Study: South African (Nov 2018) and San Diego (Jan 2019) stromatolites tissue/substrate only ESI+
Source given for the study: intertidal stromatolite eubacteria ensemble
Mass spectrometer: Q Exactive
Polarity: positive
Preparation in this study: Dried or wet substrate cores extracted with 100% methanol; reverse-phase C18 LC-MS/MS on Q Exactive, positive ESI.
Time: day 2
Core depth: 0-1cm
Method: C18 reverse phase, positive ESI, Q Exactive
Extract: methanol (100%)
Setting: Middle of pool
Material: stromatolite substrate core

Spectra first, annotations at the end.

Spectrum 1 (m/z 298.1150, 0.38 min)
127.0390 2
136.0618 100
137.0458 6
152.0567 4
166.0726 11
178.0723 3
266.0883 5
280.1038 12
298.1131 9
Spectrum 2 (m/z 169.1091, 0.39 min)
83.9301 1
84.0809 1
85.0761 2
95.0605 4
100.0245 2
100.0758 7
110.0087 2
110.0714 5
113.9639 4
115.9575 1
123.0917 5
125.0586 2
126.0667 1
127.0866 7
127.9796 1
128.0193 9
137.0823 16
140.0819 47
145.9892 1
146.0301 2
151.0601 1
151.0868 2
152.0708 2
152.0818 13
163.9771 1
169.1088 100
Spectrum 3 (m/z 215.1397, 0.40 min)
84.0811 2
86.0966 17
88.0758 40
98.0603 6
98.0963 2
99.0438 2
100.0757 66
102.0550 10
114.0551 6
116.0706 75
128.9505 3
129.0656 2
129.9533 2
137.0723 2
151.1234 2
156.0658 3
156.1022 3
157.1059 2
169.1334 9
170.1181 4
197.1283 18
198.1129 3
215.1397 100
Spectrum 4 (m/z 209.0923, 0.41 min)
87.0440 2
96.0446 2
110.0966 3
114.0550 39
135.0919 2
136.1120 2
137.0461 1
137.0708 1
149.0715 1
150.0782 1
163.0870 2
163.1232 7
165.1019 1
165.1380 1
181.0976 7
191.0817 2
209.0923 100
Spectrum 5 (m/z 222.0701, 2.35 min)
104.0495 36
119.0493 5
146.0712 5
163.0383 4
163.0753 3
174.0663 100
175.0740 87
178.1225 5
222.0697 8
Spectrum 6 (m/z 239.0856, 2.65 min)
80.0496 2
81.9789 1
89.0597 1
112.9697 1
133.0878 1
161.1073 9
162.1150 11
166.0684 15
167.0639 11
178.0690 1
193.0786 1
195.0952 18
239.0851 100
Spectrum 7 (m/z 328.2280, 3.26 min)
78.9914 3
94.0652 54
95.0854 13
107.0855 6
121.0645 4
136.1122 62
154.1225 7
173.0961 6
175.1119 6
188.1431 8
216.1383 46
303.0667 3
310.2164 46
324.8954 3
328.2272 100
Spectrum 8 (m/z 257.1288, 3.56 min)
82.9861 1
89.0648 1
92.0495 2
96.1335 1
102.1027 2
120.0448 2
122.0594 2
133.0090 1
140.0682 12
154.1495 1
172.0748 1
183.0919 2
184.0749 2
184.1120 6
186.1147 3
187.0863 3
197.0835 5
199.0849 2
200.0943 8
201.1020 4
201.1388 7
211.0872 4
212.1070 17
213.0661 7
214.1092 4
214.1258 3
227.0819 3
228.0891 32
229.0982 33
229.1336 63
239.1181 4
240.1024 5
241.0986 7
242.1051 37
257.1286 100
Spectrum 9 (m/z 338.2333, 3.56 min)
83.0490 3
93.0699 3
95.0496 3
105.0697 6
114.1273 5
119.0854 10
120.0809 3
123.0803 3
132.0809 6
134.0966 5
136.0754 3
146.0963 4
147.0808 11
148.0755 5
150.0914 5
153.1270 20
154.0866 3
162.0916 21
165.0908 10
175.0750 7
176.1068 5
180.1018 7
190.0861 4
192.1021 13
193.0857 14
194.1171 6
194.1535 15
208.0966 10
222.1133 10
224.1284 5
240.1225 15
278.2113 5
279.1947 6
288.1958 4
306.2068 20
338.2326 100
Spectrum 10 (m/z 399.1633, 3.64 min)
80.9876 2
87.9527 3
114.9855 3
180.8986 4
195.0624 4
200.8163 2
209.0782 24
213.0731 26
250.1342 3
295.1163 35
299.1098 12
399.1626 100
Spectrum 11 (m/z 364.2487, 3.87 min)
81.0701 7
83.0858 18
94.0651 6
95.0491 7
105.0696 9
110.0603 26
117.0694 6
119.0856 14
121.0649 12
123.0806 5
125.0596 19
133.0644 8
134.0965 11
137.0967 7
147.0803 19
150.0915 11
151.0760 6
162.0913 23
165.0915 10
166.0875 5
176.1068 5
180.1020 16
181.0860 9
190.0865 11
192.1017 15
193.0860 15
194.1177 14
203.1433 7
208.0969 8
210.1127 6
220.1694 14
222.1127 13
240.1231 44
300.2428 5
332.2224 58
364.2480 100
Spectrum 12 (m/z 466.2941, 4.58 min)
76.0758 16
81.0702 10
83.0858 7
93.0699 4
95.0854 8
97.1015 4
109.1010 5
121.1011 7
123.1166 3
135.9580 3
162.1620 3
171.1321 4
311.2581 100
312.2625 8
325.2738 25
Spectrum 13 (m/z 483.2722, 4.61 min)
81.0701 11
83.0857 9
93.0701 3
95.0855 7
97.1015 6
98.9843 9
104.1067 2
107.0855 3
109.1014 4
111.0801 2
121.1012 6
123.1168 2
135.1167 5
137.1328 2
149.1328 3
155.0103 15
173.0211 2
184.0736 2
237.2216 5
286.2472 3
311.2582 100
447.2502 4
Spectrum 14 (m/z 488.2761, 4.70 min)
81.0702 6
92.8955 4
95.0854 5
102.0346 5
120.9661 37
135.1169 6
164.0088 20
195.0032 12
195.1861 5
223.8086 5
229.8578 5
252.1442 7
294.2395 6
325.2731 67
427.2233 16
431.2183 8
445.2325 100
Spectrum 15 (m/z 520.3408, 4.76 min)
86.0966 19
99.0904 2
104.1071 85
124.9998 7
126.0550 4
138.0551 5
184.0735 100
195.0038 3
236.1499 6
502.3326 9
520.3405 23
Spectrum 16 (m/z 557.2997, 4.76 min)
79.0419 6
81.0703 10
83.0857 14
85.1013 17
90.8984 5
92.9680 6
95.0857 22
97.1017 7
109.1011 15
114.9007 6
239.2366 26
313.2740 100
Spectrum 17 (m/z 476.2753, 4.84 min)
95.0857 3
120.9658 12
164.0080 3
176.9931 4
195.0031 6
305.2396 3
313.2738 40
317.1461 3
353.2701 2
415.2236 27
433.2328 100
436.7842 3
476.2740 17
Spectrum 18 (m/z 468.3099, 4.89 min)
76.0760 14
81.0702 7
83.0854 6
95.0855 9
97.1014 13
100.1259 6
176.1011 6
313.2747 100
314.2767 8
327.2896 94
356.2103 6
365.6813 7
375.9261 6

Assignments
1 (298.1150): The ion is C11H16N5O5+. Class: Purine nucleosides.
Peak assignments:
  m/z 136.0618 C5H6N5+
  m/z 137.0458 C5H5N4O+
  m/z 152.0567 C5H6N5O+
  m/z 166.0726 C6H8N5O+
  m/z 266.0883 C10H12N5O4+
  m/z 280.1038 C11H14N5O4+
  m/z 298.1131 C11H16N5O5+ (precursor)
2 (169.1091): Tentative composition C7H13N4O+.
Peak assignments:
  m/z 95.0605 C5H7N2+
  m/z 100.0758 C5H10NO+
  m/z 110.0714 C5H8N3+
  m/z 127.0866 C6H11N2O+
  m/z 137.0823 C6H9N4+
  m/z 140.0819 C6H10N3O+
  m/z 152.0818 C7H10N3O+
  m/z 169.1088 C7H13N4O+ (precursor)
3 (215.1397): C10H19N2O3+; most likely C10H18N2O3 as [M+H]+. No structure assigned.
Peak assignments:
  m/z 86.0966 C5H12N+
  m/z 88.0758 C4H10NO+
  m/z 98.0603 C5H8NO+
  m/z 100.0757 C5H10NO+
  m/z 102.0550 C4H8NO2+
  m/z 114.0551 C5H8NO2+
  m/z 116.0706 C5H10NO2+
  m/z 156.0658 C7H10NO3+
  m/z 169.1334 C9H17N2O+
  m/z 170.1181 C9H16NO2+
  m/z 197.1283 C10H17N2O2+
  m/z 198.1129 C10H16NO3+
  m/z 215.1397 C10H19N2O3+ (precursor)
Structure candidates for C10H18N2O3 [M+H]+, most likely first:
  Valylproline, CC(C)C(N)C(=O)N1CCCC1C(=O)O 16%
  H-Pro-Val-OH, CC(C)C(NC(=O)C1CCCN1)C(=O)O 4%
  something else 80%
4 (209.0923): The ion is C10H13N2O3+.
Peak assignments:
  m/z 87.0440 C4H7O2+
  m/z 96.0446 C5H6NO+
  m/z 110.0966 C7H12N+
  m/z 114.0550 C5H8NO2+
  m/z 135.0919 C8H11N2+
  m/z 163.0870 C9H11N2O+
  m/z 181.0976 C9H13N2O2+
  m/z 191.0817 C10H11N2O2+
  m/z 209.0923 C10H13N2O3+ (precursor)
5 (222.0701): C10H12N3OS+; most likely C10H11N3OS as [M+H]+. No structure assigned.
Peak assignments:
  m/z 104.0495 C7H6N+
  m/z 119.0493 C8H7O+
  m/z 146.0712 C8H8N3+
  m/z 174.0663 C9H8N3O+
  m/z 175.0740 C9H9N3O+•
  m/z 222.0697 C10H12N3OS+ (precursor)
6 (239.0856): The ion is C11H15N2O2S+.
Peak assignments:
  m/z 80.0496 C5H6N+
  m/z 112.9697 C4HO2S+
  m/z 161.1073 C10H13N2+
  m/z 162.1150 C10H14N2+•
  m/z 166.0684 C9H12NS+
  m/z 167.0639 C8H11N2S+
  m/z 178.0690 C10H12NS+
  m/z 193.0786 C10H13N2S+
  m/z 195.0952 C10H15N2S+
  m/z 239.0851 C11H15N2O2S+ (precursor)
7 (328.2280): C21H30NO2+; most likely C21H29NO2 as [M+H]+. No structure assigned. Class: Phenol ethers.
Peak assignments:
  m/z 94.0652 C6H8N+
  m/z 95.0854 C7H11+
  m/z 107.0855 C8H11+
  m/z 121.0645 C8H9O+
  m/z 136.1122 C9H14N+
  m/z 154.1225 C9H16NO+
  m/z 173.0961 C12H13O+
  m/z 175.1119 C12H15O+
  m/z 188.1431 C13H18N+
  m/z 216.1383 C14H18NO+
  m/z 310.2164 C21H28NO+
  m/z 328.2272 C21H30NO2+ (precursor)
8 (257.1288): The ion is C15H17N2O2+.
Peak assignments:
  m/z 184.1120 C13H14N+
  m/z 187.0863 C11H11N2O+
  m/z 200.0943 C12H12N2O+•
  m/z 201.1020 C12H13N2O+
  m/z 201.1388 C13H17N2+
  m/z 211.0872 C13H11N2O+
  m/z 212.1070 C14H14NO+
  m/z 213.0661 C12H9N2O2+
  m/z 227.0819 C13H11N2O2+
  m/z 228.0891 C13H12N2O2+•
  m/z 229.0982 C13H13N2O2+
  m/z 229.1336 C14H17N2O+
  m/z 239.1181 C15H15N2O+
  m/z 240.1024 C15H14NO2+
  m/z 242.1051 C14H14N2O2+•
  m/z 257.1286 C15H17N2O2+ (precursor)
9 (338.2333): The ion is C19H32NO4+.
Peak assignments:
  m/z 83.0490 C5H7O+
  m/z 93.0699 C7H9+
  m/z 95.0496 C6H7O+
  m/z 105.0697 C8H9+
  m/z 114.1273 C7H16N+
  m/z 119.0854 C9H11+
  m/z 120.0809 C8H10N+
  m/z 123.0803 C8H11O+
  m/z 132.0809 C9H10N+
  m/z 134.0966 C9H12N+
  m/z 136.0754 C8H10NO+
  m/z 146.0963 C10H12N+
  m/z 147.0808 C10H11O+
  m/z 148.0755 C9H10NO+
  m/z 150.0914 C9H12NO+
  m/z 153.1270 C10H17O+
  m/z 154.0866 C8H12NO2+
  m/z 162.0916 C10H12NO+
  m/z 165.0908 C10H13O2+
  m/z 175.0750 C11H11O2+
  m/z 176.1068 C11H14NO+
  m/z 180.1018 C10H14NO2+
  m/z 192.1021 C11H14NO2+
  m/z 193.0857 C11H13O3+
  m/z 194.1171 C11H16NO2+
  m/z 194.1535 C12H20NO+
  m/z 208.0966 C11H14NO3+
  m/z 222.1133 C12H16NO3+
  m/z 224.1284 C12H18NO3+
  m/z 240.1225 C12H18NO4+
  m/z 278.2113 C17H28NO2+
  m/z 279.1947 C17H27O3+
  m/z 288.1958 C18H26NO2+
  m/z 306.2068 C18H28NO3+
  m/z 338.2326 C19H32NO4+ (precursor)
10 (399.1633): C17H28NaO9+; most likely C17H28O9 as [M+Na]+. No structure assigned.
Peak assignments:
  m/z 195.0624 C8H12NaO4+
  m/z 209.0782 C9H14NaO4+
  m/z 213.0731 C8H14NaO5+
  m/z 295.1163 C13H20NaO6+
  m/z 299.1098 C12H20NaO7+
  m/z 399.1626 C17H28NaO9+ (precursor)
Structure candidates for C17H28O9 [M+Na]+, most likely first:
  COC(=O)CC(C)OC(=O)CC(C)OC(=O)CC(C)OC(=O)CC(C)O (in silico) 20%
  something else 80%
11 (364.2487): The ion is C21H34NO4+.
Peak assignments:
  m/z 81.0701 C6H9+
  m/z 83.0858 C6H11+
  m/z 94.0651 C6H8N+
  m/z 95.0491 C6H7O+
  m/z 105.0696 C8H9+
  m/z 110.0603 C6H8NO+
  m/z 117.0694 C9H9+
  m/z 119.0856 C9H11+
  m/z 121.0649 C8H9O+
  m/z 123.0806 C8H11O+
  m/z 125.0596 C7H9O2+
  m/z 133.0644 C9H9O+
  m/z 134.0965 C9H12N+
  m/z 137.0967 C9H13O+
  m/z 147.0803 C10H11O+
  m/z 150.0915 C9H12NO+
  m/z 151.0760 C9H11O2+
  m/z 162.0913 C10H12NO+
  m/z 165.0915 C10H13O2+
  m/z 176.1068 C11H14NO+
  m/z 180.1020 C10H14NO2+
  m/z 181.0860 C10H13O3+
  m/z 190.0865 C11H12NO2+
  m/z 192.1017 C11H14NO2+
  m/z 193.0860 C11H13O3+
  m/z 194.1177 C11H16NO2+
  m/z 203.1433 C14H19O+
  m/z 208.0969 C11H14NO3+
  m/z 210.1127 C11H16NO3+
  m/z 220.1694 C14H22NO+
  m/z 222.1127 C12H16NO3+
  m/z 240.1231 C12H18NO4+
  m/z 332.2224 C20H30NO3+
  m/z 364.2480 C21H34NO4+ (precursor)
12 (466.2941): C22H45NO7P+; most likely C22H44NO7P as [M+H]+. No structure assigned. Class: Glycerophospholipids.
Peak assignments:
  m/z 76.0758 C3H10NO+
  m/z 81.0702 C6H9+
  m/z 83.0858 C6H11+
  m/z 93.0699 C7H9+
  m/z 95.0854 C7H11+
  m/z 97.1015 C7H13+
  m/z 109.1010 C8H13+
  m/z 121.1011 C9H13+
  m/z 311.2581 C19H35O3+
  m/z 325.2738 C20H37O3+
Structure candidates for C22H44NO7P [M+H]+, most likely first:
  CCCCCCC=CCCCCCCCC(=O)OCC(O)COP(=O)(O)OCCNC (in silico) 16%
  something else 84%
13 (483.2722): C22H44O9P+; most likely C22H43O9P as [M+H]+. No structure assigned.
Peak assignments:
  m/z 81.0701 C6H9+
  m/z 83.0857 C6H11+
  m/z 95.0855 C7H11+
  m/z 97.1015 C7H13+
  m/z 98.9843 H4O4P+
  m/z 109.1014 C8H13+
  m/z 121.1012 C9H13+
  m/z 135.1167 C10H15+
  m/z 155.0103 C3H8O5P+
  m/z 237.2216 C16H29O+
  m/z 311.2582 C19H35O3+
14 (488.2761): C22H44NNaO7P+; most likely C22H44NO7P as [M+Na]+. No structure assigned.
Peak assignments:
  m/z 81.0702 C6H9+
  m/z 95.0854 C7H11+
  m/z 102.0346 C7H4N+
  m/z 135.1169 C10H15+
  m/z 164.0088 C2H8NNaO4P+
  m/z 195.0032 C3H9NaO6P+
  m/z 294.2395 C16H33NNaO2+
  m/z 325.2731 C20H37O3+
  m/z 427.2233 C20H37NaO6P+
  m/z 431.2183 C19H37NaO7P+
  m/z 445.2325 C20H39NaO7P+
15 (520.3408): Level 3: LPC 18:2 | C26H50NO7P | [M+H]+. Double-bond position and branching are not determined.
Peak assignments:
  m/z 86.0966 C5H12N+
  m/z 104.1071 C5H14NO+
  m/z 124.9998 C2H6O4P+
  m/z 126.0550 C6H8NO2+
  m/z 138.0551 C7H8NO2+
  m/z 184.0735 C5H15NO4P+
  m/z 520.3405 C26H51NO7P+ (precursor)
16 (557.2997): C25H49O11S+; most likely C25H48O11S as [M+H]+. No structure assigned. Class: Glycerolipids.
Peak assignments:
  m/z 81.0703 C6H9+
  m/z 83.0857 C6H11+
  m/z 85.1013 C6H13+
  m/z 95.0857 C7H11+
  m/z 97.1017 C7H13+
  m/z 109.1011 C8H13+
  m/z 239.2366 C16H31O+
  m/z 313.2740 C19H37O3+
17 (476.2753): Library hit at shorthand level: LPE 16:0 | C21H44NO7P | [M+Na]+. Compound class: lysophosphatidylethanolamine.
Peak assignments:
  m/z 164.0080 C2H8NNaO4P+
  m/z 176.9931 C3H7NaO5P+
  m/z 195.0031 C3H9NaO6P+
  m/z 313.2738 C19H37O3+
  m/z 415.2236 C19H37NaO6P+
  m/z 433.2328 C19H39NaO7P+
  m/z 476.2740 C21H44NNaO7P+ (precursor)
18 (468.3099): lysophosphatidylethanolamine; LPE 17:0; C22H46NO7P; [M+H]+.
Peak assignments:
  m/z 76.0760 C3H10NO+
  m/z 81.0702 C6H9+
  m/z 83.0854 C6H11+
  m/z 95.0855 C7H11+
  m/z 97.1014 C7H13+
  m/z 313.2747 C19H37O3+
  m/z 327.2896 C20H39O3+
